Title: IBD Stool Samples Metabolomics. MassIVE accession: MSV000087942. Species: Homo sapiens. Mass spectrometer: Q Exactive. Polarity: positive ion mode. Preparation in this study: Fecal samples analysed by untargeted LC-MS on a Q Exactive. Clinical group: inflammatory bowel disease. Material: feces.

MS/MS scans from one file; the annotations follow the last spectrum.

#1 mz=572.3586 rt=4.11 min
81.0701 5
85.0650 5
105.0701 5
107.0858 8 "C8H11+"
136.0762 57 "C8H10NO+ tyrosine immonium"
145.1016 6 "C11H13+"
147.1172 5 "C11H15+"
157.1015 5 "C12H13+"
159.1170 8 "C12H15+"
165.0549 50 "C9H9O3+ from *C(Cc1ccc(O)cc1)C(=O)O"
182.0817 100 "C9H12NO3+ from *NC(Cc1ccc(O)cc1)C(=O)O"
183.0851 9
199.1489 9 "C15H19+"
209.1329 24 "C16H17+"
211.1484 6 "C16H19+"
213.1642 13 "C16H21+"
223.1485 5 "C17H19+"
225.1640 7 "C17H21+"
227.1431 14 "C16H19O+"
227.1797 9 "C17H23+"
264.1233 11 "C14H18NO4+ from *C(C)CCC(=O)NC(Cc1ccc(O)cc1)C(=O)O"
295.2057 5 "C21H27O+"
319.2422 29 "C24H31+"
320.2461 8
337.2529 55 "C24H33O+"
338.2562 13
518.3284 22 "C33H44NO4+ loss of 3 H2O"
519.3310 8
#2 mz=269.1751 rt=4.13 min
57.0704 6 "C4H9+"
69.0703 11 "C5H9+"
81.0701 7 "C6H9+ loss of C9H16O4"
83.0493 7 "C5H7O+ loss of C10H18O3"
85.1013 10 "C6H13+ loss of C9H12O4"
91.8895 12
95.0856 10 "C7H11+ loss of C8H14O4"
97.0285 14 "C5H5O2+ loss of C10H20O2"
97.1013 4 "C7H13+ loss of C8H12O4"
99.0442 7 "C5H7O2+ loss of C10H18O2"
107.0856 5 "C8H11+ loss of C7H14O4"
111.1175 5 "C8H15+ loss of C7H10O4"
115.1422 4
123.0809 6 "C8H11O+ loss of C7H14O3"
125.0965 5 "C8H13O+ loss of C7H12O3"
139.0759 8 "C8H11O2+ loss of C7H14O2"
139.1122 5 "C9H15O+ loss of C6H10O3"
143.0862 6 "C11H11+ loss of C4H14O4"
153.0915 6 "C9H13O2+ loss of C6H12O2"
167.1070 4 "C10H15O2+ loss of C5H10O2"
223.1695 46 "C14H23O2+ loss of CH2O2"
224.1726 5
233.1541 8 "C15H21O2+ loss of 2 H2O"
250.1782 8
251.1644 100 "C15H23O3+ loss of H2O"
252.1677 18
269.1769 5 "C15H25O4+ (precursor)"
#3 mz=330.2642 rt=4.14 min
57.0704 4 "C4H9+"
60.0813 10 "C3H10N+"
69.0703 5 "C5H9+"
71.0859 5 "C5H11+"
81.0701 8 "C6H9+"
85.0286 100 "C4H5O2+"
85.1013 15 "C6H13+"
86.0319 5
95.0856 7 "C7H11+"
113.0962 11 "C7H13O+"
121.1014 7 "C9H13+"
125.0965 5 "C8H13O+"
139.1122 6 "C9H15O+ loss of C9H21NO3"
141.1277 4 "C9H17O+ loss of C9H19NO3"
147.1172 6 "C11H15+ loss of C7H21NO4"
165.1276 5 "C11H17O+ loss of C7H19NO3"
185.1178 11 "C10H17O3+ loss of C8H19NO"
271.1904 11 "C15H27O4+ loss of C3H9N"
277.2165 15 "C18H29O2+ loss of 2 H2O + NH3"
295.2271 21 "C18H31O3+ loss of H2O + NH3"
330.2642 48 "C18H36NO4+ (precursor)"
#4 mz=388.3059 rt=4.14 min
60.0813 14 "C3H10N+"
69.0703 4 "C5H9+"
81.0701 8 "C6H9+"
85.0286 100 "C4H5O2+"
86.0320 6
89.0599 8
93.0701 5 "C7H9+"
95.0857 5 "C7H11+"
105.0701 5 "C8H9+"
109.1015 7 "C8H13+"
121.1014 11 "C9H13+"
135.1172 6 "C10H15+"
145.1016 4 "C11H13+"
159.1169 6 "C12H15+"
191.1801 7 "C14H23+ loss of C7H19NO5"
197.1332 11 "C15H17+ loss of C6H25NO5"
199.1491 5 "C15H19+ loss of C6H23NO5"
209.1902 5 "C14H25O+ loss of C7H17NO4"
245.1542 7
253.1592 4
271.1699 5
317.2267 8
335.2370 15
337.2526 5
353.2482 36
354.2520 4
371.2587 22
388.3059 63 "C21H42NO5+ (precursor)"
#5 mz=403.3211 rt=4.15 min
62.0605 42
81.0702 26 "C6H9+"
95.0855 37 "C7H11+"
107.0858 22 "C8H11+"
113.0963 16 "C7H13O+"
121.1013 28 "C9H13+"
129.0911 36 "C7H13O2+"
133.1018 21 "C10H13+"
135.1173 29 "C10H15+"
145.1015 33 "C11H13+"
147.1173 20 "C11H15+"
157.1014 16 "C12H13+"
159.1168 26 "C12H15+"
161.1323 21 "C12H17+"
187.1488 15 "C14H19+"
201.1643 16 "C15H21+"
213.1641 24 "C16H21+ loss of C10H22O3"
215.1797 16 "C16H23+ loss of C10H20O3"
227.1797 21 "C17H23+ loss of C9H20O3"
253.1958 34
255.2110 17 "C19H27+ loss of C7H16O3"
322.2740 45
323.2756 20
340.2857 20
349.2890 24 "C26H37+ loss of 3 H2O"
367.3004 21 "C26H39O+ loss of 2 H2O"
385.3105 100 "C26H41O2+ loss of H2O"
386.3137 36
#6 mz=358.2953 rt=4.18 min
62.0605 100 "C2H8NO+"
67.0546 5 "C5H7+"
71.0858 5 "C5H11+"
81.0701 13 "C6H9+"
85.1015 5 "C6H13+"
91.8898 4
95.0856 13 "C7H11+"
107.0858 5 "C8H11+"
109.1014 6 "C8H13+"
113.0964 5 "C7H13O+"
135.1171 4 "C10H15+"
322.2743 61 "C20H36NO2+ loss of 2 H2O"
323.2595 4 "C20H35O3+ loss of H2O + NH3"
323.2778 16
340.2852 14 "C20H38NO3+ loss of H2O"
341.2887 5
#7 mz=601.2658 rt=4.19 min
243.1129 6 "C14H15N2O2+"
271.1435 5 "C16H19N2O2+"
285.1235 13 "C16H17N2O3+"
299.1392 100 "C17H19N2O3+"
300.1429 19
301.1558 5 "C17H21N2O3+"
303.1342 13 "C16H19N2O4+"
#8 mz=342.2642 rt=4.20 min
60.0813 10 "C3H10N+"
85.0286 100 "C4H5O2+"
86.0319 4
240.2323 24 "C15H30NO+ loss of C4H6O3"
283.1906 11 "C16H27O4+ loss of C3H9N"
342.2642 37 "C19H36NO4+ (precursor)"
#9 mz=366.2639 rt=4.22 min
55.0548 5 "C4H7+"
60.0813 19 "C3H10N+"
67.0547 7 "C5H7+"
69.0704 6 "C5H9+"
81.0702 7 "C6H9+"
85.0286 100 "C4H5O2+"
91.8894 4
95.0859 8 "C7H11+"
107.0860 5 "C8H11+"
109.1015 5 "C8H13+"
121.1017 8 "C9H13+"
126.0528 12
144.1024 4 "C7H14NO2+"
163.1483 5 "C12H19+"
187.1490 6 "C14H19+ loss of C7H17NO4"
240.2328 7 "C15H30NO+ loss of C6H6O3"
262.2151 7
307.2728 13
308.2765 4
366.2636 58 "C21H36NO4+ (precursor)"
#10 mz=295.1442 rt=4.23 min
60.0812 3 "C3H10N+"
67.0546 4 "C5H7+"
69.0702 2 "C5H9+"
79.0544 2 "C6H7+"
81.0701 3 "C6H9+"
85.0285 10 "C4H5O2+"
93.0700 4 "C7H9+"
95.0855 4 "C7H11+"
107.0857 2 "C8H11+ loss of C10H8N2O2"
109.1013 2 "C8H13+ loss of C10H6N2O2"
119.0858 2 "C9H11+ loss of C9H8N2O2"
121.1013 2 "C9H13+ loss of C9H6N2O2"
130.0655 5 "C9H8N+ loss of C9H11NO2"
133.1013 2 "C10H13+ loss of C8H6N2O2"
135.1170 2 "C10H15+ loss of C8H4N2O2"
136.0762 4 "C8H10NO+ loss of C10H9NO"
151.1123 2 "C10H15O+ loss of C8H4N2O"
161.1325 2
164.0706 6 "C9H10NO2+ loss of C9H9N"
165.0741 2
171.1384 3
222.1150 4 "C15H14N2+•"
235.1231 5 "C16H15N2+ loss of C2H4O2"
249.1390 3 "C17H17N2+ loss of CH2O2"
277.1337 4 "C18H17N2O+ loss of H2O"
277.2161 2
280.1207 6 "C17H16N2O2+•"
295.1442 100 "C18H19N2O2+ (precursor)"
#11 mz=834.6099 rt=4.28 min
213.1642 4 "C16H21+"
245.1537 4 "C16H21O2+"
319.2422 4 "C24H31+"
337.2528 6 "C24H33O+"
355.2635 100 "C24H35O2+"
356.2668 25
373.2740 56 "C24H37O3+"
374.2773 16
426.3217 11 "C24H44NO5+"
#12 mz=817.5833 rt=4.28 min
159.1170 5 "C12H15+"
213.1642 6 "C16H21+"
245.1538 6 "C16H21O2+"
319.2423 5 "C24H31+"
337.2528 7 "C24H33O+"
355.2635 100 "C24H35O2+"
356.2668 24
373.2740 40 "C24H37O3+"
374.2774 10
#13 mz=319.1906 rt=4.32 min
93.0701 6 "C7H9+"
97.1014 5 "C7H13+"
125.0965 4 "C8H13O+ loss of C11H14O3"
137.0965 5 "C9H13O+ loss of C10H14O3"
149.0964 9 "C10H13O+ loss of C9H14O3"
165.0913 100 "C10H13O2+ loss of C9H14O2"
166.0947 9
177.0914 9 "C11H13O2+ loss of C8H14O2"
189.0914 7 "C12H13O2+ loss of C7H14O2"
191.1074 4 "C12H15O2+ loss of C7H12O2"
203.1073 23 "C13H15O2+ loss of C6H12O2"
205.1228 6 "C13H17O2+ loss of C6H10O2"
273.1492 5 "C17H21O3+ loss of C2H6O"
283.1694 18 "C19H23O2+ loss of 2 H2O"
301.1801 25 "C19H25O3+ loss of H2O"
302.1838 5
319.1906 8 "C19H27O4+ (precursor)"
#14 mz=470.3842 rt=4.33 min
81.0701 9 "C6H9+"
95.0856 9 "C7H11+"
105.0700 5 "C8H9+"
107.0857 7 "C8H11+"
109.1014 19 "C8H13+"
119.0859 6 "C9H11+"
121.1013 5 "C9H13+"
135.1173 5 "C10H15+"
145.1016 18 "C11H13+"
147.1172 7 "C11H15+"
159.1170 15 "C12H15+"
161.1327 8 "C12H17+"
171.1170 5 "C13H15+"
173.1329 6 "C13H17+"
199.1487 7 "C15H19+"
201.1645 5 "C15H21+"
213.1642 10 "C16H21+"
227.1796 10 "C17H23+"
241.1954 7 "C18H25+"
253.1953 13 "C19H25+"
255.2110 10 "C19H27+"
363.3051 9
381.3156 62 "C27H41O+ loss of H11NO4"
382.3189 19
399.3262 100 "C27H43O2+ loss of H9NO3"
400.3296 31
417.3368 50 "C27H45O3+ loss of 2 H2O + NH3"
418.3401 16
#15 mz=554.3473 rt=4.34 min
85.0286 8 "C4H5O2+"
91.8887 7
95.0858 5 "C7H11+"
107.0856 5 "C8H11+"
119.0494 8 "C8H7O+"
119.0859 9 "C9H11+"
120.0811 100 "C8H10N+"
121.1014 11 "C9H13+"
136.0762 59 "C8H10NO+"
159.1173 10 "C12H15+"
165.0550 48 "C9H9O3+"
166.0867 87 "C9H12NO2+"
167.0901 10
182.0817 92 "C9H12NO3+"
183.0852 12
197.1328 8 "C15H17+"
209.1331 16 "C16H17+"
211.1484 7 "C16H19+"
227.1438 14 "C16H19O+"
228.1472 6
235.1483 9 "C18H19+"
253.1591 8 "C18H21O+"
293.1898 6 "C21H25O+"
317.2269 20 "C24H29+"
318.2298 9
335.2372 41 "C24H31O+"
336.2404 14
353.2474 15 "C24H33O2+"
#16 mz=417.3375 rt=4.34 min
81.0701 33 "C6H9+"
93.0700 21 "C7H9+"
95.0856 21 "C7H11+"
101.0599 18 "C5H9O2+"
105.0701 16 "C8H9+"
107.0856 29 "C8H11+"
109.1014 37 "C8H13+"
111.0443 27 "C6H7O2+"
119.0859 16 "C9H11+"
121.1014 15 "C9H13+"
129.0550 33 "C6H9O3+"
133.1017 17 "C10H13+"
135.1171 15 "C10H15+"
145.1016 37 "C11H13+"
147.0658 17
147.1172 20 "C11H15+"
159.1171 34 "C12H15+"
161.1326 14 "C12H17+"
201.1128 31
213.1642 20 "C16H21+"
227.1798 19 "C17H23+ loss of C10H22O3"
253.1953 18
255.2109 29 "C19H27+ loss of C8H18O3"
381.3158 61 "C27H41O+ loss of 2 H2O"
382.3184 17
399.3262 100 "C27H43O2+ loss of H2O"
400.3294 27
417.3362 18 "C27H45O3+ (precursor)"
#17 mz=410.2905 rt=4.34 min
57.0704 4 "C4H9+"
60.0813 23 "C3H10N+"
67.0546 31 "C5H7+"
69.0703 6 "C5H9+"
71.0859 10 "C5H11+"
79.0545 6 "C6H7+"
81.0701 22 "C6H9+"
85.0286 38 "C4H5O2+"
91.0543 10 "C7H7+"
93.0701 11 "C7H9+"
95.0857 13 "C7H11+"
99.0807 7 "C6H11O+"
105.0701 5 "C8H9+"
107.0858 9 "C8H11+"
109.1015 33 "C8H13+"
119.0859 21 "C9H11+"
121.1015 10 "C9H13+"
123.1171 6 "C9H15+"
133.1016 21 "C10H13+"
135.1172 4 "C10H15+"
144.1023 8 "C7H14NO2+"
147.1171 8 "C11H15+"
189.1644 28 "C14H21+"
190.1676 4
207.1747 5 "C14H23O+"
223.2056 5 "C15H27O+ loss of C8H13NO4"
251.2002 4 "C16H27O2+ loss of C7H13NO3"
410.2906 100 "C23H40NO5+ (precursor)"
#18 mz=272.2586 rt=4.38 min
56.0500 8 "C3H6N+"
57.0704 5 "C4H9+"
67.0546 6 "C5H7+"
69.0703 8 "C5H9+"
79.0544 4 "C6H7+ loss of C10H27NO2"
81.0701 9 "C6H9+ loss of C10H25NO2"
83.0857 6 "C6H11+ loss of C10H23NO2"
93.0700 4 "C7H9+ loss of C9H25NO2"
95.0856 10 "C7H11+ loss of C9H23NO2"
109.1014 5 "C8H13+ loss of C8H21NO2"
121.1012 4 "C9H13+ loss of C7H21NO2"
224.2375 18 "C15H30N+ loss of CH4O2"
236.2375 10 "C16H30N+ loss of 2 H2O"
254.2120 6
254.2480 100 "C16H32NO+ loss of H2O"
255.2517 18
#19 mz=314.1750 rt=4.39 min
69.0703 22 "C5H9+"
81.0701 6 "C6H9+"
84.0809 6 "C5H10N+"
86.0966 14 "C5H12N+"
95.0857 6 "C7H11+"
112.0759 71 "C6H10NO+"
131.0495 14 "C9H7O+ loss of C10H17NO2"
141.0703 12 "C11H9+ loss of C8H15NO3"
164.1075 6 "C10H14NO+ loss of C9H10O2"
169.0650 65 "C12H9O+ loss of C7H15NO2"
170.0684 7
197.0604 20 "C13H9O2+ loss of C6H15NO"
201.0916 21 "C13H13O2+ loss of C6H11NO"
229.0862 100 "C14H13O3+ loss of C5H11N"
230.0893 17
314.1750 27 "C19H24NO3+ (precursor)"
#20 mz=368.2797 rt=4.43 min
60.0812 16 "C3H10N+"
81.0700 5 "C6H9+"
85.0285 100 "C4H5O2+"
86.0319 5
95.0856 4 "C7H11+"
109.1013 4 "C8H13+"
144.1022 4 "C7H14NO2+"
189.1642 5 "C14H21+ loss of C7H17NO4"
368.2796 48 "C21H38NO4+ (precursor)"
#21 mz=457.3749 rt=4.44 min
60.0562 3
67.0547 4 "C5H7+"
70.0655 16 "C4H8N+"
81.0701 9 "C6H9+"
85.0287 4 "C4H5O2+"
91.8887 4
95.0858 7 "C7H11+"
103.9218 3
107.0857 4 "C8H11+"
111.0809 3 "C7H11O+"
112.0871 17 "C5H10N3+"
114.1027 5 "C5H12N3+"
115.0868 16 "C5H11N2O+"
116.0708 17 "C5H10NO2+"
121.1019 3 "C9H13+"
130.0978 4 "C5H12N3O+"
135.1171 6 "C10H15+"
143.0855 3 "C11H11+"
157.1015 3 "C12H13+"
158.0925 39 "C6H12N3O2+"
175.1192 22 "C6H15N4O2+"
282.0901 3
379.3318 3 "C23H43N2O2+ loss of CH6N2O2"
380.3157 9 "C23H42NO3+ loss of CH7N3O"
422.3375 12 "C24H44N3O3+ loss of H2O + NH3"
422.4627 3
434.2800 3
457.3750 100 "C24H49N4O4+ (precursor)"
#22 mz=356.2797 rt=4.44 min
55.0547 5 "C4H7+"
60.0812 14 "C3H10N+"
69.0702 5 "C5H9+"
81.0701 5 "C6H9+"
83.0857 7 "C6H11+"
85.0285 100 "C4H5O2+"
86.0319 5
95.0856 5 "C7H11+"
97.1013 11 "C7H13+"
135.1171 4 "C10H15+"
297.2063 9 "C17H29O4+ loss of C3H9N"
356.2799 49 "C20H38NO4+ (precursor)"

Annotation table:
1 (572.3586): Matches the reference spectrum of Tyr-CA. Formula C33H49NO7, ion [M+H]+, structure CC(CCC(=O)NC(Cc1ccc(O)cc1)C(=O)O)C1CCC2C3C(O)CC4CC(O)CCC4(C)C3CC(O)C12C. Regioisomers cannot be ruled out by MS2.
2 (269.1751): Likely formula C15H24O4 ([M+H]+, ion C15H25O4+).
3 (330.2642): Fragments are those of a acylcarnitine. Mass fits CAR 11:0, C18H35NO4, as [M+H]+. Branching and the place of the chain on the backbone are not determined.
4 (388.3059): Level 3: CAR 14:0;O | C21H41NO5 | [M+H]+.
5 (403.3211): The ion is C26H43O3+. Likely class: Steroids and steroid derivatives.
6 (358.2953): The ion is C20H40NO4+. Likely class: Organonitrogen compounds.
7 (601.2658): The ion is C33H37N4O7+. Likely class: Tetrapyrroles and derivatives. Estimated probability 0.95.
8 (342.2642): Lipid: CAR 12:1 (C19H35NO4, [M+H]+).
9 (366.2639): acylcarnitine; CAR 14:3; C21H35NO4; [M+H]+. The chain is known only by its carbons and double bonds.
10 (295.1442): Best ion formula, uncertain: C18H19N2O2+. Estimated probability 0.66.
11 (834.6099): The ion is C48H84NO10+. Estimated probability 0.95.
12 (817.5833): The ion is C48H81O10+. Likely class: Steroids and steroid derivatives. Estimated probability 1.00.
Chance of each structure for C24H40O5 [2M+H]+: cholic acid, CC(CCC(=O)O)C1CCC2C3C(O)CC4CC(O)CCC4(C)C3CC(O)C12C (0.30); something else (0.70)
13 (319.1906): The ion is C19H27O4+.
14 (470.3842): Likely formula C27H48O5 ([M+NH4]+, ion C27H52NO5+). Likely class: Steroids and steroid derivatives. Estimated probability 0.99.
Chance of each structure for C27H48O5 [M+NH4]+: 5beta-Bufol, CC(CCCC(C)(O)CO)C1CCC2C3C(O)CC4CC(O)CCC4(C)C3CC(O)C12C (0.14); 5b-Cholestane-3a,7a,12a,24,25-pentol, CC(CCC(O)C(C)(C)O)C1CCC2C3C(O)CC4CC(O)CCC4(C)C3CC(O)C12C (0.08); 5b-Cholestane-3a,7a,12a,23R,25-pentol, CC(CC(O)CC(C)(C)O)C1CCC2C3C(O)CC4CC(O)CCC4(C)C3CC(O)C12C (0.05); 5beta-cholestane-3alpha,7alpha,12alpha,24,26-pentol, CC(CO)C(O)CCC(C)C1CCC2C3C(O)CC4CC(O)CCC4(C)C3CC(O)C12C (0.04); something else (0.69)
15 (554.3473): Likely formula C33H47NO6 ([M+H]+, ion C33H48NO6+). Estimated probability 0.92.
Chance of each structure for C33H47NO6 [M+H]+: CC(CCC(=O)NC(Cc1ccccc1)C(=O)O)C1CCC2C3C(=O)CC4CC(O)CCC4(C)C3CC(O)C12C (in silico) (0.13); something else (0.87)
16 (417.3375): The ion is C27H45O3+. Likely class: Steroids and steroid derivatives. Estimated probability 1.00. May be an in-source fragment of 14.
17 (410.2905): CAR 16:3;O, C23H39NO5, [M+H]+; acylcarnitine by its class-specific fragments. The places of the oxygens and of any double bond are not determined.
18 (272.2586): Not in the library, but it fragments like SPB 17:1;O2 offset by -14.0157 = -CH2. Likely C16H33NO2, observed as [M+H]+. Suggests one CH2 fewer (demethylated form or lower homolog). Treat the relationship as a lead only.
19 (314.1750): The ion is C19H24NO3+. Likely class: Phenols.
20 (368.2797): [M+H]+ of CAR 14:2, C21H37NO4 (rule-based lipid annotation). The chain is known only by its carbons and double bonds.
21 (457.3749): Likely formula C24H48N4O4 ([M+H]+, ion C24H49N4O4+). Estimated probability 0.97.
Chance of each structure for C24H48N4O4 [M+H]+: CCCCCCCCCCCCCCCC(O)CC(=O)NC(CCCNC(=N)N)C(=O)O (in silico) (0.08); CCCCCCC(O)CCCCCCCCCCC(=O)NC(CCCNC(=N)N)C(=O)O (in silico) (0.07); something else (0.85)
22 (356.2797): CAR 13:1, C20H37NO4, [M+H]+; acylcarnitine by its class-specific fragments. The chain is known only by its carbons and double bonds.
